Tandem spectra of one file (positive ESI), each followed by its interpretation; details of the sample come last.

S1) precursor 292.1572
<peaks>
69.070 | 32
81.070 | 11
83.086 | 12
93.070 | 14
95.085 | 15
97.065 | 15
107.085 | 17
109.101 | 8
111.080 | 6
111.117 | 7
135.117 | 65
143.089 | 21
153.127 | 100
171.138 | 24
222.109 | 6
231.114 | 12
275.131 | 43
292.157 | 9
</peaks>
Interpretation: Composition C13H26NO4S+; not identified further. Class: Carboxylic acids and derivatives. (p = 0.99). Eluted at 242 s.
Fragment ions: 69.070: C5H9+; 81.070: C6H9+; 83.086: C6H11+; 93.070: C7H9+; 95.085: C7H11+; 97.065: C6H9O+; 107.085: C8H11+; 109.101: C8H13+; 111.080: C7H11O+; 111.117: C8H15+; 135.117: C10H15+; 143.089: C8H15S+; 153.127: C10H17O+; 171.138: C10H19O2+; 275.131: C13H23O4S+ (loss of NH3); 292.157: C13H26NO4S+ precursor

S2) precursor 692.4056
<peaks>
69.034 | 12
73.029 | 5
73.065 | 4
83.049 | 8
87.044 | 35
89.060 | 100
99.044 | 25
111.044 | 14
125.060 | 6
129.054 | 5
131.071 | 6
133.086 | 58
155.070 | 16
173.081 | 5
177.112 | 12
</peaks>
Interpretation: C30H62NO16+; most likely C30H58O16 as [M+NH4]+. No structure assigned. (p = 0.98). Eluted at 185 s.
Fragment ions: 69.034: C4H5O+; 73.029: C3H5O2+; 73.065: C4H9O+; 83.049: C5H7O+; 87.044: C4H7O2+; 89.060: C4H9O2+; 99.044: C5H7O2+; 111.044: C6H7O2+; 125.060: C7H9O2+; 129.054: C6H9O3+; 131.071: C6H11O3+; 155.070: C8H11O3+; 173.081: C8H13O4+; 177.112: C8H17O4+

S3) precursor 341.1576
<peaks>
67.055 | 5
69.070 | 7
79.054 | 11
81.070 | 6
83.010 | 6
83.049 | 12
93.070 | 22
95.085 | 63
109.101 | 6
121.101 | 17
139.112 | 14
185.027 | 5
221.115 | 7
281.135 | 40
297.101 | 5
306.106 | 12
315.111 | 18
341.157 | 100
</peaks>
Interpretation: C15H26NaO7+; most likely C15H26O7 as [M+Na]+. No structure assigned. (p = 0.97). Eluted at 234 s.
Fragment ions: 67.055: C5H7+; 69.070: C5H9+; 79.054: C6H7+; 81.070: C6H9+; 83.010: C2H4NaO2+; 83.049: C5H7O+; 93.070: C7H9+; 95.085: C7H11+; 109.101: C8H13+; 121.101: C9H13+; 139.112: C9H15O+; 221.115: C11H18NaO3+; 281.135: C13H22NaO5+ (loss of C2H4O2); 341.157: C15H26NaO7+ precursor

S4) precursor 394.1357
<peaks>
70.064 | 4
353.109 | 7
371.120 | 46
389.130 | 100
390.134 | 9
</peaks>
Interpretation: No annotation. Eluted at 241 s.

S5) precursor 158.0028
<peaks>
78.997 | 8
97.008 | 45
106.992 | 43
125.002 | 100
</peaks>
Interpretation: No confident match or formula. Eluted at 225 s.

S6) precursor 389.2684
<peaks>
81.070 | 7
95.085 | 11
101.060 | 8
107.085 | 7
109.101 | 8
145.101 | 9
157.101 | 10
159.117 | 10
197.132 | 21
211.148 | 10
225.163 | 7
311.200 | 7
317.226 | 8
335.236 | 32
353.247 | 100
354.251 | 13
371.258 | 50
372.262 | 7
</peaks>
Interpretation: C24H40O6, seen as [M+H-2H2O]+. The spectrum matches 3alpha,6beta,7beta,12alpha-Tetrahydroxy-5beta-cholan-24-oic Acid, C12(C)C(O)CC3C(C(O)C(O)C4CC(O)CCC43C)C1CCC2C(C)CCC(=O)O (MSI level 2). Eluted at 247 s.
Fragment ions: 95.085: C7H11+; 107.085: C8H11+; 145.101: C11H13+; 157.101: C12H13+; 159.117: C12H15+; 197.132: C15H17+; 211.148: C16H19+; 225.163: C17H21+; 311.200: C21H27O2+ (loss of C3H10O2); 317.226: C24H29+ (loss of H8O4); 335.236: C24H31O+ (loss of 3 H2O); 353.247: C24H33O2+ (loss of 2 H2O); 371.258: C24H35O3+ (loss of H2O)

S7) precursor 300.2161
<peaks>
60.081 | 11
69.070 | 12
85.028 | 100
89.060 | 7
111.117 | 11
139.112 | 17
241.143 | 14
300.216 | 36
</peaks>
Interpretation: Lipid: CAR 9:1 (C16H29NO4, [M+H]+). Eluted at 235 s.
Fragment ions: 60.081: C3H10N+; 69.070: C5H9+; 85.028: C4H5O2+; 111.117: C8H15+; 139.112: C9H15O+; 241.143: C13H21O4+ (loss of C3H9N); 300.216: C16H30NO4+ precursor

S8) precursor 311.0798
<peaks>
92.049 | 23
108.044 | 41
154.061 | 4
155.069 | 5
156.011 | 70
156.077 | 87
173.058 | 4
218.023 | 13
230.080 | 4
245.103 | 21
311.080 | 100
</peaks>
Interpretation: [M+H]+, C12H14N4O4S, n1c(OC)cc(NS(=O)(=O)c2ccc(N)cc2)nc1OC, Sulfadimethoxine [level 2] Ambiguous: Sulfadoxine (COc1ncnc(NS(=O)(=O)c2ccc(N)cc2)c1OC) fits too. Eluted at 213 s.
Fragment ions: 92.049: C6H6N+; 108.044: C6H6NO+; 154.061: C6H8N3O2+; 156.011: C6H6NO2S+; 156.077: C6H10N3O2+; 218.023: C6H8N3O4S+ (loss of C6H7N); 245.103: C12H13N4O2+ (loss of H2O2S); 311.080: C12H15N4O4S+ precursor

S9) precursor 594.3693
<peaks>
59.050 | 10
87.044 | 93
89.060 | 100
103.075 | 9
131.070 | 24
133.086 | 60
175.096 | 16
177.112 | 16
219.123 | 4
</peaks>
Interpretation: C25H56NO14+; most likely C25H52O14 as [M+NH4]+. No structure assigned. (p = 0.81). Eluted at 179 s.
Fragment ions: 59.050: C3H7O+; 87.044: C4H7O2+; 89.060: C4H9O2+; 103.075: C5H11O2+; 131.070: C6H11O3+; 175.096: C8H15O4+; 177.112: C8H17O4+; 219.123: C10H19O5+

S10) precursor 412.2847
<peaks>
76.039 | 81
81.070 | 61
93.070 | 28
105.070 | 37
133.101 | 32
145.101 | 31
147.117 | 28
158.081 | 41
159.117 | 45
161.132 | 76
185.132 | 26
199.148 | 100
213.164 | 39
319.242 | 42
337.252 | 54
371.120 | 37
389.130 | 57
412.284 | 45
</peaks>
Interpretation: Level 3: related to the [M+H-2H2O]+ ion of Glycoursodeoxycholic acid, CC(CCC(=O)NCC(=O)O)C1CCC2C3C(O)CC4CC(O)CCC4(C)C3CCC12C, with -H2 (-2.0157 Da). (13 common, 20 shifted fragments) That gives C26H38NO3+. The formula is firmer than the structure. Eluted at 243 s.
Fragment ions: 76.039: C2H6NO2+; 81.070: C6H9+; 93.070: C7H9+; 105.070: C8H9+; 145.101: C11H13+; 147.117: C11H15+; 158.081: C7H12NO3+; 159.117: C12H15+; 161.132: C12H17+; 185.132: C14H17+; 199.148: C15H19+; 213.164: C16H21+; 319.242: C24H31+ (loss of C2H7NO3); 337.252: C24H33O+ (loss of C2H5NO2); 412.284: C26H38NO3+ precursor

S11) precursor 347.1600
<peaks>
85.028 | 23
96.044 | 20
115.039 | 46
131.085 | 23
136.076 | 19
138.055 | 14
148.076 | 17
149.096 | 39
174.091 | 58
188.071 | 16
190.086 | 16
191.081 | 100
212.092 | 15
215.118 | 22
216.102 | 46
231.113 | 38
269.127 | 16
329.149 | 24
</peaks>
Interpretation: Tentative composition C18H23N2O5+. (p = 0.75). Eluted at 237 s.
Fragment ions: 85.028: C4H5O2+; 96.044: C5H6NO+; 115.039: C5H7O3+; 131.085: C10H11+; 136.076: C8H10NO+; 138.055: C7H8NO2+; 148.076: C9H10NO+; 149.096: C10H13O+; 174.091: C11H12NO+; 188.071: C11H10NO2+; 190.086: C11H12NO2+; 191.081: C10H11N2O2+; 212.092: C10H14NO4+; 215.118: C13H15N2O+; 216.102: C13H14NO2+; 231.113: C13H15N2O2+; 269.127: C16H17N2O2+ (loss of C2H6O3); 329.149: C18H21N2O4+ (loss of H2O)

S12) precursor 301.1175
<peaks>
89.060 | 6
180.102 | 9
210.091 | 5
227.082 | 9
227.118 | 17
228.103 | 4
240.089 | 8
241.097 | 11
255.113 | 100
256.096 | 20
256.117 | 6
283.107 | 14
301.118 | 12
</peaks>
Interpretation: C16H17N2O4+; most likely C16H16N2O4 as [M+H]+. No structure assigned. (p = 0.84). Eluted at 193 s.
Fragment ions: 180.102: C10H14NO2+; 210.091: C14H12NO+ (loss of C2H5NO3); 227.082: C13H11N2O2+ (loss of C3H6O2); 227.118: C14H15N2O+ (loss of C2H2O3); 228.103: C14H14NO2+ (loss of C2H3NO2); 241.097: C14H13N2O2+ (loss of C2H4O2); 255.113: C15H15N2O2+ (loss of CH2O2); 256.096: C15H14NO3+ (loss of CH3NO); 283.107: C16H15N2O3+ (loss of H2O); 301.118: C16H17N2O4+ precursor

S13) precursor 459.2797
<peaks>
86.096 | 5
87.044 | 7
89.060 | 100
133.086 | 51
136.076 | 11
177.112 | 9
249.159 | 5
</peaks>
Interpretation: decaethylene glycol, OCCOCCOCCOCCOCCOCCOCCOCCOCCOCCO; C20H42O11, [M+H]+. No standard was run. (p = 0.90). Eluted at 186 s.
Fragment ions: 87.044: C4H7O2+; 89.060: C4H9O2+; 177.112: C8H17O4+
Possible structures for C20H42O11 [M+H]+ (probability): decaethylene glycol, OCCOCCOCCOCCOCCOCCOCCOCCOCCOCCO (0.90); not listed (0.10)

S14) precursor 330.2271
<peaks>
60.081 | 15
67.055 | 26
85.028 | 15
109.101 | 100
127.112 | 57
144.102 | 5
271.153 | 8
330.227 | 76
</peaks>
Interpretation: C17H32NO5+; most likely C17H31NO5 as [M+H]+. No structure assigned. (p = 0.90). Eluted at 223 s.
Fragment ions: 60.081: C3H10N+; 67.055: C5H7+; 85.028: C4H5O2+; 109.101: C8H13+; 127.112: C8H15O+; 144.102: C7H14NO2+; 271.153: C14H23O5+ (loss of C3H9N); 330.227: C17H32NO5+ precursor

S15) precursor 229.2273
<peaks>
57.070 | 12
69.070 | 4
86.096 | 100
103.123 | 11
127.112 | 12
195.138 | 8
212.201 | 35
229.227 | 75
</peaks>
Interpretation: Level 2: C13H28N2O | [M+H]+ | C(CCCCN)NC(=O)CCCCCCC. Eluted at 223 s.
Fragment ions: 57.070: C4H9+; 69.070: C5H9+; 86.096: C5H12N+; 103.123: C5H15N2+; 127.112: C8H15O+; 212.201: C13H26NO+ (loss of NH3); 229.227: C13H29N2O+ precursor

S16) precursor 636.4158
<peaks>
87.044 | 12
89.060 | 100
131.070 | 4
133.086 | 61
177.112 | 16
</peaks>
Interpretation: C28H62NO14+; most likely C28H58O14 as [M+NH4]+. No structure assigned. Class: Organooxygen compounds. (p = 0.94). Eluted at 181 s.
Fragment ions: 87.044: C4H7O2+; 89.060: C4H9O2+; 131.070: C6H11O3+; 177.112: C8H17O4+
Possible structures for C28H58O14 [M+NH4]+ (probability): CCOCCOCCOCCOCCOCCOCCOCCOCCOCCOCCOCCOCCOCCO (0.19); OCCOCCOCCOCCOCCOCCOCCCCOCCOCCOCCOCCOCCOCCO (in silico) (0.13); not listed (0.68)

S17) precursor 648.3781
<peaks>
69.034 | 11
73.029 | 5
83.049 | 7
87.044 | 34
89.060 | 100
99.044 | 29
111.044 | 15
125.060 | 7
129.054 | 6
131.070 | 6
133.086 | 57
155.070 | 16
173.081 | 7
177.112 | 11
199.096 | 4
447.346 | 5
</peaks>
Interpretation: C28H58NO15+; most likely C28H54O15 as [M+NH4]+. No structure assigned. (p = 0.96). Eluted at 180 s.
Fragment ions: 69.034: C4H5O+; 73.029: C3H5O2+; 83.049: C5H7O+; 87.044: C4H7O2+; 89.060: C4H9O2+; 99.044: C5H7O2+; 111.044: C6H7O2+; 125.060: C7H9O2+; 129.054: C6H9O3+; 131.070: C6H11O3+; 155.070: C8H11O3+; 173.081: C8H13O4+; 177.112: C8H17O4+; 199.096: C10H15O4+
Possible structures for C28H54O15 [M+NH4]+ (probability): OCCOCCOCCOCCOCCOCCOC1COC2C(OCCOCCOCCOCCOCCO)COC12 (in silico) (0.14); not listed (0.86)

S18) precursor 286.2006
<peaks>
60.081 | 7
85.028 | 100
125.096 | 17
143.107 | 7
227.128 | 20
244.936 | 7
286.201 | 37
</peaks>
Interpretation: Composition C15H28NO4+; not identified further. (p = 1.00). Eluted at 233 s.
Fragment ions: 60.081: C3H10N+; 85.028: C4H5O2+; 125.096: C8H13O+; 143.107: C8H15O2+; 227.128: C12H19O4+ (loss of C3H9N); 286.201: C15H28NO4+ precursor

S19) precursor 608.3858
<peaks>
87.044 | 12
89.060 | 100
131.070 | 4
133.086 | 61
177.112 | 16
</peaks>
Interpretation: Formula C26H54O14, ion [M+NH4]+. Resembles HO-PEG13-OH (OCCOCCOCCOCCOCCOCCOCCOCCOCCOCCOCCOCCOCCO) but not peak for peak; possibly an isomer. Eluted at 176 s.
Fragment ions: 87.044: C4H7O2+; 89.060: C4H9O2+; 177.112: C8H17O4+

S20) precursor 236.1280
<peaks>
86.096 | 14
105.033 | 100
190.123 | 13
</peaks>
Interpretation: C13H18NO3+; most likely C13H17NO3 as [M+H]+. No structure assigned. (p = 0.99). Eluted at 240 s.
Fragment ions: 86.096: C5H12N+; 105.033: C7H5O+; 190.123: C12H16NO+ (loss of CH2O2)
Possible structures for C13H17NO3 [M+H]+ (probability): Benzoyl-dl-leucine, CC(C)CC(NC(=O)c1ccccc1)C(=O)O (0.12); 2-benzamidohexanoic acid, CCCCC(NC(=O)c1ccccc1)C(=O)O (0.09); 2-benzamido-3-methylpentanoic acid, CCC(C)C(NC(=O)c1ccccc1)C(=O)O (0.08); not listed (0.71)

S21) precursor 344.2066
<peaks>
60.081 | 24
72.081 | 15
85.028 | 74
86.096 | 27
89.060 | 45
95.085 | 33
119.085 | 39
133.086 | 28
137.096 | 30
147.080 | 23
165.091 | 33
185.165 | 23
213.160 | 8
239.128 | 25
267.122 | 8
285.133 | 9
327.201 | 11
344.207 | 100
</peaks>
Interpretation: [M+H]+ of CAR 10:2;O2, C17H29NO6 (rule-based lipid annotation). Eluted at 183 s.
Fragment ions: 60.081: C3H10N+; 72.081: C4H10N+; 85.028: C4H5O2+; 86.096: C5H12N+; 89.060: C4H9O2+; 95.085: C7H11+; 119.085: C9H11+; 137.096: C9H13O+; 147.080: C10H11O+; 165.091: C10H13O2+; 239.128: C13H19O4+; 267.122: C14H19O5+ (loss of C3H11NO); 285.133: C14H21O6+ (loss of C3H9N); 344.207: C17H30NO6+ precursor

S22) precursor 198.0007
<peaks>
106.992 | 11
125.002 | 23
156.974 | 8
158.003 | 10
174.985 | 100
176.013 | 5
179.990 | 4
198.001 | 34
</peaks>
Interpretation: Not annotated. Eluted at 213 s.

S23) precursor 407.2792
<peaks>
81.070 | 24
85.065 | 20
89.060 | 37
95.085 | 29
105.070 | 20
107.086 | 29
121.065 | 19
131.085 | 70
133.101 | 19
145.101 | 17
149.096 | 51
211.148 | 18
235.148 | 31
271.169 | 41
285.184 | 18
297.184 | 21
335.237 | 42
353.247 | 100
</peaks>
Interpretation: C24H39O5+; most likely C24H38O5 as [M+H]+. No structure assigned. (p = 1.00). Eluted at 239 s.
Fragment ions: 81.070: C6H9+; 85.065: C5H9O+; 95.085: C7H11+; 105.070: C8H9+; 107.086: C8H11+; 121.065: C8H9O+; 131.085: C10H11+; 145.101: C11H13+; 149.096: C10H13O+; 211.148: C16H19+; 335.237: C24H31O+ (loss of H8O4); 353.247: C24H33O2+ (loss of 3 H2O)
Possible structures for C24H38O5 [M+H]+ (probability): 7-Ketodeoxycholic acid, CC(CCC(=O)O)C1CCC2C3C(=O)CC4CC(O)CCC4(C)C3CC(O)C12C (0.30); CC(CCC(=O)O)C1CC(O)C2=C3CCC4CC(O)CCC4(C)C3CC(O)C21C (0.03); not listed (0.67)

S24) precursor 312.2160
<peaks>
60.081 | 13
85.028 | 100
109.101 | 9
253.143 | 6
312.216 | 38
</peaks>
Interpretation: acylcarnitine; CAR 10:2; C17H29NO4; [M+H]+. Eluted at 197 s.
Fragment ions: 60.081: C3H10N+; 85.028: C4H5O2+; 109.101: C8H13+; 253.143: C14H21O4+ (loss of C3H9N); 312.216: C17H30NO4+ precursor

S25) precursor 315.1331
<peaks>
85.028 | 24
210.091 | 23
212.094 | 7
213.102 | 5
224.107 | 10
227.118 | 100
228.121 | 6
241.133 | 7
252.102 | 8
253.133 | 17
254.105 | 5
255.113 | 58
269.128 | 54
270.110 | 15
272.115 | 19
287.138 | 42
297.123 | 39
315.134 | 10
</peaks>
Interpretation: C17H19N2O4+; most likely C17H18N2O4 as [M+H]+. No structure assigned. Class: Tetrapyrroles and derivatives. (p = 0.96). Eluted at 218 s.
Fragment ions: 85.028: C4H5O2+; 210.091: C14H12NO+; 213.102: C13H13N2O+; 224.107: C15H14NO+ (loss of C2H5NO3); 227.118: C14H15N2O+ (loss of C3H4O3); 241.133: C15H17N2O+ (loss of C2H2O3); 252.102: C16H14NO2+ (loss of CH5NO2); 253.133: C16H17N2O+ (loss of CH2O3); 255.113: C15H15N2O2+ (loss of C2H4O2); 269.128: C16H17N2O2+ (loss of CH2O2); 272.115: C15H16N2O3+•; 287.138: C16H19N2O3+ (loss of CO); 297.123: C17H17N2O3+ (loss of H2O); 315.134: C17H19N2O4+ precursor
Possible structures for C17H18N2O4 [M+H]+ (probability): C=CC1=C(C)C(=O)NC1=Cc1[nH]c(C=O)c(CCC(=O)O)c1C (0.18); C=CC1=C(C)C(=Cc2[nH]c(C=O)c(CCC(=O)O)c2C)NC1=O (0.09); not listed (0.73)

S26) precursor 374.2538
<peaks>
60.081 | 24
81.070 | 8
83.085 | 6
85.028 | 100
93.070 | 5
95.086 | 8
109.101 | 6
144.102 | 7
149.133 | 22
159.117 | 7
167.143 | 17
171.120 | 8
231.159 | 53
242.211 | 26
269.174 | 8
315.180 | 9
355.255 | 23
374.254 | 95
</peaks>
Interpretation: Lipid: CAR 12:1;O2 (C19H35NO6, [M+H]+). Eluted at 245 s.
Fragment ions: 60.081: C3H10N+; 81.070: C6H9+; 83.085: C6H11+; 85.028: C4H5O2+; 93.070: C7H9+; 95.086: C7H11+; 109.101: C8H13+; 144.102: C7H14NO2+; 149.133: C11H17+; 159.117: C12H15+; 167.143: C11H19O+; 231.159: C12H23O4+; 242.211: C14H28NO2+; 269.174: C15H25O4+; 315.180: C16H27O6+ (loss of C3H9N); 374.254: C19H36NO6+ precursor

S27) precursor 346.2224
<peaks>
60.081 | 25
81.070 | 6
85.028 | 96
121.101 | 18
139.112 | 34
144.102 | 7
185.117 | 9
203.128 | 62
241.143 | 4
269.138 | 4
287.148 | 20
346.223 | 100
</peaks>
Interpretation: [M+H]+ of CAR 10:1;O2, C17H31NO6 (rule-based lipid annotation). Eluted at 196 s.
Fragment ions: 60.081: C3H10N+; 81.070: C6H9+; 85.028: C4H5O2+; 121.101: C9H13+; 139.112: C9H15O+; 144.102: C7H14NO2+; 185.117: C10H17O3+; 203.128: C10H19O4+; 241.143: C13H21O4+; 269.138: C14H21O5+ (loss of C3H11NO); 287.148: C14H23O6+ (loss of C3H9N); 346.223: C17H32NO6+ precursor

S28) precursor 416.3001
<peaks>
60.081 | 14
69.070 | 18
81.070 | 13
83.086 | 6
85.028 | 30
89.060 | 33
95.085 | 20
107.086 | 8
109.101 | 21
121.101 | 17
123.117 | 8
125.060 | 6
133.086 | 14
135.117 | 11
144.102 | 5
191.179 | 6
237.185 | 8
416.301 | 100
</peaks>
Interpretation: [M+H]+ of CAR 15:1;O2, C22H41NO6 (rule-based lipid annotation). Eluted at 239 s.
Fragment ions: 60.081: C3H10N+; 69.070: C5H9+; 81.070: C6H9+; 83.086: C6H11+; 85.028: C4H5O2+; 95.085: C7H11+; 107.086: C8H11+; 109.101: C8H13+; 121.101: C9H13+; 123.117: C9H15+; 125.060: C7H9O2+; 135.117: C10H15+; 144.102: C7H14NO2+; 191.179: C14H23+; 237.185: C15H25O2+; 416.301: C22H42NO6+ precursor

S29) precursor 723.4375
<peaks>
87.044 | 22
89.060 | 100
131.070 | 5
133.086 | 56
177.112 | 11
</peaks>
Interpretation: HO-PEG16-OH, OCCOCCOCCOCCOCCOCCOCCOCCOCCOCCOCCOCCOCCOCCOCCOCCO; C32H66O17, [M+H]+. No standard was run. (p = 0.94). Eluted at 196 s.
Fragment ions: 87.044: C4H7O2+; 89.060: C4H9O2+; 131.070: C6H11O3+; 177.112: C8H17O4+
Possible structures for C32H66O17 [M+H]+ (probability): HO-PEG16-OH, OCCOCCOCCOCCOCCOCCOCCOCCOCCOCCOCCOCCOCCOCCOCCOCCO (0.94); not listed (0.06)

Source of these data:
Species: Homo sapiens
Instrument: Q Exactive
Study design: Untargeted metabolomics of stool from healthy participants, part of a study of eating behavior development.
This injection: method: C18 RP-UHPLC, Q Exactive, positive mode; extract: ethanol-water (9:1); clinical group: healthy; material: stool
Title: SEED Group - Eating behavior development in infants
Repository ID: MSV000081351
